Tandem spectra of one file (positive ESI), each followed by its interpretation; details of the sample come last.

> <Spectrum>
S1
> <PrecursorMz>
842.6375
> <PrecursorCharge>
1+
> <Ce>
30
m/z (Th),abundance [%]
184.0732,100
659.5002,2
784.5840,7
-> Unknown. It comes off at 11.5 min.

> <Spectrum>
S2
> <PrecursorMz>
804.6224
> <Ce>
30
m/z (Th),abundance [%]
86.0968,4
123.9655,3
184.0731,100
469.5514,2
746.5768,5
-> Unassigned. It comes off at 11.5 min.

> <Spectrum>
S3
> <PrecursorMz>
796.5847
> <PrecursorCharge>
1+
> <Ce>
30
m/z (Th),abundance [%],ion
86.0962,3,
184.0732,100,C5H15NO4P+
-> C45H83NO8P+; most likely C45H82NO8P as [M+H]+. No structure assigned. Likely class: Glycerophospholipids. (p = 0.92). It comes off at 11.2 min.

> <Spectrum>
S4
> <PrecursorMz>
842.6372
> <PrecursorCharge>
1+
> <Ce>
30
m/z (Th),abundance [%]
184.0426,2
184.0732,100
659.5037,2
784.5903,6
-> Unknown. It comes off at 11.4 min.

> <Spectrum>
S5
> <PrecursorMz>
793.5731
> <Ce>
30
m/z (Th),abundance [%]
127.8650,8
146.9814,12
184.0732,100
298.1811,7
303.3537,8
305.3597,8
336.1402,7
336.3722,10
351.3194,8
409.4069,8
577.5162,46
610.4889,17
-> No annotation. It comes off at 11.2 min.

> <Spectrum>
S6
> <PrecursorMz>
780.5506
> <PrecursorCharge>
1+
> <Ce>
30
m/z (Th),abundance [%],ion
86.0962,22,C5H12N+
95.0853,3,
121.1008,2,
135.1165,3,
146.9816,100,C2H5NaO4P+
184.0730,12,
453.2367,5,C22H39NaO6P+
575.5029,33,C37H67O4+
576.5050,4,
597.4847,63,
598.4886,7,
721.4770,37,C39H71NaO8P+ loss of C3H9N
722.4804,5,
780.5505,30,C42H80NNaO8P+ (precursor)
-> Composition C42H80NNaO8P+; not identified further. Likely class: Glycerophospholipids. (p = 0.99). It comes off at 11.6 min.

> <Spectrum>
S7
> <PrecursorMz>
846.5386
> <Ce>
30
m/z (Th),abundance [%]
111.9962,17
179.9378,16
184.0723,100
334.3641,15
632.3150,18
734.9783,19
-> Unknown. It comes off at 11.0 min.

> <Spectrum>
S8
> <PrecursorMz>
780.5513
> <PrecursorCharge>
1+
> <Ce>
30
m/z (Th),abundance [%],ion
86.0964,25,C5H12N+
109.1015,2,
146.9816,100,C2H5NaO4P+
184.0726,12,
465.2363,3,
575.5028,33,C37H67O4+
576.5043,3,
597.4844,75,
598.4903,8,
721.4782,37,C39H71NaO8P+ loss of C3H9N
722.4765,3,
780.5488,26,C42H80NNaO8P+ (precursor)
-> C42H80NNaO8P+; most likely C42H80NO8P as [M+Na]+. No structure assigned. Likely class: Glycerophospholipids. (p = 0.98). It comes off at 11.2 min.

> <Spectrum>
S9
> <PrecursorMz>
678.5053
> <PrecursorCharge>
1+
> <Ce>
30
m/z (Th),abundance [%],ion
95.0851,9,C7H11+
109.1010,8,C8H13+
113.0463,6,
537.3917,13,C28H58O7P+
537.4877,100,C34H65O4+
538.4908,8,
-> PE 31:0, C36H72NO8P, [M+H]+; phosphatidylethanolamine by its class-specific fragments. It comes off at 11.6 min.

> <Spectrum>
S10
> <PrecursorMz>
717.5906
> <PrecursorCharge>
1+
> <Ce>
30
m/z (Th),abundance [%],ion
86.0962,2,
184.0732,100,C5H15NO4P+
185.0764,2,
-> Lipid SM 35:1;O2 (C40H81N2O6P, [M+H]+); chains and positions are not fixed. (p = 0.96). It comes off at 11.3 min.

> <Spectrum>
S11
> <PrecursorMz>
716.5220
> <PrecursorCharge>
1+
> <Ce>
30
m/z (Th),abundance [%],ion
81.0698,7,C6H9+
83.0854,6,C6H11+
95.0853,9,C7H11+
97.1010,6,C7H13+
109.1009,5,C8H13+
121.1009,6,C9H13+
123.1165,4,
135.1166,6,C10H15+
149.1322,3,
237.2209,5,C16H29O+
265.2524,4,C18H33O+
280.2632,3,
575.5030,100,C37H67O4+
576.5063,13,
-> Fragments are those of a phosphatidylethanolamine. Mass fits PE 34:2, C39H74NO8P, as [M+H]+. It comes off at 11.6 min.

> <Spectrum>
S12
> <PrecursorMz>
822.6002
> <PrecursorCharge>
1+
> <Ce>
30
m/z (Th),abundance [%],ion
86.0962,3,
124.9993,2,
184.0732,100,C5H15NO4P+
-> Best ion formula, uncertain: C47H85NO8P+. It comes off at 11.6 min.

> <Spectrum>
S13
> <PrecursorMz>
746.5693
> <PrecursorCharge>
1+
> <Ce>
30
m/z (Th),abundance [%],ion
86.0962,3,
184.0732,100,C5H15NO4P+
-> C41H81NO8P+; most likely C41H80NO8P as [M+H]+. No structure assigned. Likely class: Glycerophospholipids. (p = 0.97). It comes off at 11.5 min.

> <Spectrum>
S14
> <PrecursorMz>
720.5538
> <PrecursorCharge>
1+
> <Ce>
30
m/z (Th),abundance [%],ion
86.0962,2,
184.0733,100,C5H15NO4P+
-> Lipid PC 31:0 (C39H78NO8P, [M+H]+); chains and positions are not fixed. (p = 0.99). It comes off at 11.3 min.

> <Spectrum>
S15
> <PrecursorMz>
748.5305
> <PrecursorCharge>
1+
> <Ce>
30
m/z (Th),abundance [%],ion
86.0962,3,
184.0732,100,C5H15NO4P+
185.0764,22,
186.0775,7,
-> Composition C43H75NO7P+; not identified further. Likely class: Glycerophospholipids. (p = 0.96). It comes off at 11.4 min.

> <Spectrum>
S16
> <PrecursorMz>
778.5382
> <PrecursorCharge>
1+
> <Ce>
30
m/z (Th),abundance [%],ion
83.0856,9,C6H11+
91.0543,11,C7H7+
95.0853,16,C7H11+
97.1013,9,C7H13+
105.0701,9,C8H9+
107.0854,8,C8H11+
109.1012,9,C8H13+
121.1014,13,C9H13+
131.0855,10,C10H11+
279.2687,9,
328.2645,10,
353.3049,61,C22H41O3+
637.5183,100,C42H69O4+
638.5250,14,C38H73NO4P+
-> Composition C44H77NO8P+; not identified further. Likely class: Glycerophospholipids. (p = 1.00). It comes off at 11.3 min.

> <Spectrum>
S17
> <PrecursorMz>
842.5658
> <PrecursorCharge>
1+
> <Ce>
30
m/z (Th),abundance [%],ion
95.0852,2,
146.9815,50,C2H5NaO4P+
353.3049,7,C22H41O3+
481.2690,2,
487.2225,4,
637.5190,9,C42H69O4+
659.5003,100,
660.5038,9,
783.4926,32,C44H73NaO8P+ loss of C3H9N
784.4977,3,
842.5651,16,C47H82NNaO8P+ (precursor)
-> C47H82NNaO8P+; most likely C47H82NO8P as [M+Na]+. No structure assigned. Likely class: Glycerophospholipids. (p = 0.97). It comes off at 11.1 min.

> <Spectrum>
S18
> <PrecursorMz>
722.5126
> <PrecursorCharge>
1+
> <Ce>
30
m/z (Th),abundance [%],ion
86.0964,3,
184.0731,100,C5H15NO4P+
185.0765,25,
186.0780,9,
-> Composition C41H73NO7P+; not identified further. Likely class: Glycerophospholipids. (p = 0.99). It comes off at 11.2 min.

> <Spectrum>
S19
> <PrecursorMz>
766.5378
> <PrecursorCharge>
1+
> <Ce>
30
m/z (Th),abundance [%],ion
81.0698,7,C6H9+
83.0854,5,C6H11+
91.0539,4,C7H7+
93.0696,5,C7H9+
95.0853,11,C7H11+
105.0696,5,C8H9+
109.1010,7,C8H13+
119.0853,6,C9H11+
121.1008,7,C9H13+
135.1166,5,C10H15+
161.1324,6,C12H17+
265.2523,7,C18H33O+
625.5183,100,C41H69O4+
626.5226,12,
-> phosphatidylethanolamine; PE 38:5; C43H76NO8P; [M+H]+. It comes off at 11.1 min.

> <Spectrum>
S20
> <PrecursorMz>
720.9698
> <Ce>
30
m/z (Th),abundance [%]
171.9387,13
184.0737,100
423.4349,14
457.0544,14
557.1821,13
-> Not annotated. It comes off at 11.1 min.

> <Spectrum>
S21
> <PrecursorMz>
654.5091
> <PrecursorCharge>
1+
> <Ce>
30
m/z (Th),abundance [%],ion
81.0698,33,C6H9+
93.0699,27,C7H9+
95.0854,34,C7H11+
105.0696,22,C8H9+
107.0854,28,C8H11+
121.1009,34,C9H13+
131.0845,27,C10H11+
133.1012,21,C10H13+
135.1169,19,C10H15+
159.1172,25,C12H15+
163.1483,26,C12H19+
201.1642,33,C15H21+
335.2582,100,C21H35O3+
359.2582,36,C23H35O3+
-> C41H68NO5+; most likely C41H64O5 as [M+NH4]+. No structure assigned. Likely class: Glycerolipids. (p = 0.96). It comes off at 11.0 min.

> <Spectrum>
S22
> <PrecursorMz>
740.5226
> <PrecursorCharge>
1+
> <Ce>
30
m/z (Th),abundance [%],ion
81.0696,10,C6H9+
83.0852,6,C6H11+
91.0539,8,C7H7+
95.0853,14,C7H11+
109.1011,7,C8H13+
119.0851,10,C9H11+
133.1007,8,C10H13+
161.1324,6,C12H17+
203.1801,6,
239.2373,5,C16H31O+
313.2732,47,C19H37O3+
341.3051,9,C21H41O3+
599.5027,100,C39H67O4+
600.5072,11,
-> phosphatidylethanolamine; PE 36:4; C41H74NO8P; [M+H]+. It comes off at 11.6 min.

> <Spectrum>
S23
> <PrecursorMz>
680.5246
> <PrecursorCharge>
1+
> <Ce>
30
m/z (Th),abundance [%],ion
81.0697,30,C6H9+
93.0696,19,C7H9+
95.0852,25,C7H11+
105.0696,19,C8H9+
109.1011,18,C8H13+
119.0852,32,C9H11+
121.1005,24,C9H13+
131.0854,20,C10H11+
133.1006,20,C10H13+
135.1170,18,C10H15+
145.1006,20,C11H13+
201.1626,25,C15H21+
359.2582,20,C23H35O3+
361.2732,100,C23H37O3+
-> Best ion formula, uncertain: C43H70NO5+. It comes off at 11.3 min.

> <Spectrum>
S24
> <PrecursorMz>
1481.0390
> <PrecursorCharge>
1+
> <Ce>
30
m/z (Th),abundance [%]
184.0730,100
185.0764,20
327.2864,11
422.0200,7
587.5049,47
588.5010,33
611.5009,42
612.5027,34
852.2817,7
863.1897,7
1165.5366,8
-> No annotation. It comes off at 11.3 min.

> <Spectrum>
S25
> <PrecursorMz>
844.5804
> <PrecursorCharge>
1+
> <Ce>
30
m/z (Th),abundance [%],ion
146.9813,59,C2H5NaO4P+
184.0729,100,
185.0773,21,
244.2237,12,
639.5333,17,C42H71O4+
661.5153,75,
746.4924,10,
785.5181,32,
-> Composition C47H84NNaO8P+; not identified further. Likely class: Glycerophospholipids. (p = 0.98). It comes off at 11.5 min.

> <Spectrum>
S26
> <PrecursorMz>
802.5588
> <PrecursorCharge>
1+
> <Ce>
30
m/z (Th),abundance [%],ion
95.0855,11,C7H11+
102.0551,34,C4H8NO2+
184.0730,61,C5H15NO4P+
575.5087,13,
603.5347,100,C39H71O4+
604.5262,13,
-> C43H81NO10P+; most likely C43H80NO10P as [M+H]+. No structure assigned. Likely class: Glycerophospholipids. (p = 0.99). It comes off at 11.3 min.
Chance of each structure for C43H80NO10P [M+H]+: 0.10 CCCCCCCCC=CCCCCCCCC(=O)OCC(COP(=O)(O)OC(C)C(N)C(=O)O)OC(=O)CCCCCCCC=CCCCCCCCC; 0.09 CCCCCCCCC=CCCCCCCCC(=O)OCC(COP(=O)(O)OCC(N)C(=O)OC)OC(=O)CCCCCCCC=CCCCCCCCC; 0.08 CCCCCCCCC=CCCCCCCCC(=O)OCC(COP(=O)(O)OCCNCC(=O)O)OC(=O)CCCCCCCC=CCCCCCCCC (in silico); 0.05 CCCCCCCCC=CCCCCCCCC(=O)OCC(COP(=O)(O)OCC(NC)C(=O)O)OC(=O)CCCCCCCC=CCCCCCCCC; 0.68 not listed

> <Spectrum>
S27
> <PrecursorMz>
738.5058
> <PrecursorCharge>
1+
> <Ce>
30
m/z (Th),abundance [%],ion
120.9657,34,
164.0085,100,C2H8NNaO4P+
184.0738,62,
350.9308,28,
575.5052,52,
597.4867,89,
-> Composition C39H74NNaO8P+; not identified further. Likely class: Glycerophospholipids. (p = 0.95). It comes off at 11.5 min.

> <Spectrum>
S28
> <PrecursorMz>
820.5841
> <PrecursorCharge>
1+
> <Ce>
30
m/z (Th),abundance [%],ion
86.0963,3,
184.0733,100,C5H15NO4P+
-> C47H83NO8P+; most likely C47H82NO8P as [M+H]+. No structure assigned. Likely class: Glycerophospholipids. (p = 0.96). It comes off at 11.0 min.

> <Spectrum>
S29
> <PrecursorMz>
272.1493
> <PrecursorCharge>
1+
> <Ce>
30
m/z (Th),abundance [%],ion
52.9953,71,
111.0438,100,C6H7O2+
165.8484,71,
167.1055,86,C10H15O2+
255.1224,83,C13H19O5+ loss of NH3
-> Composition C13H22NO5+; not identified further. (p = 0.92). It comes off at 10.9 min.

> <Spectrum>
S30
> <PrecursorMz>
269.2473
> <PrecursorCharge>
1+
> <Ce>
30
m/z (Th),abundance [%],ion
80.9630,67,
87.0304,77,
109.1012,70,C8H13+
123.1173,100,C9H15+
-> Composition C17H33O2+; not identified further. (p = 0.94). It comes off at 11.5 min.
Chance of each structure for C17H32O2 [M+H]+: 0.19 4-[3-(4-hydroxycyclohexyl)pentan-3-yl]cyclohexan-1-ol, CCC(CC)(C1CCC(O)CC1)C1CCC(O)CC1; 0.10 2,4-Heptadecanedione, CCCCCCCCCCCCCC(=O)CC(C)=O; 0.08 CC1(O)CCC(C(C)(C)C2CCC(C)(O)CC2)CC1; 0.63 not listed

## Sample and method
Source: Caenorhabditis elegans
Acquired on: Thermo Orbitrap ID-X Tribrid
Time: day 1 adult
Method: positive mode lipidomics, C18
Material: whole worms (day 1 adults)
Genotype: wild type
Medium: NGM plates with OP50, 51 mM NaCl
Sample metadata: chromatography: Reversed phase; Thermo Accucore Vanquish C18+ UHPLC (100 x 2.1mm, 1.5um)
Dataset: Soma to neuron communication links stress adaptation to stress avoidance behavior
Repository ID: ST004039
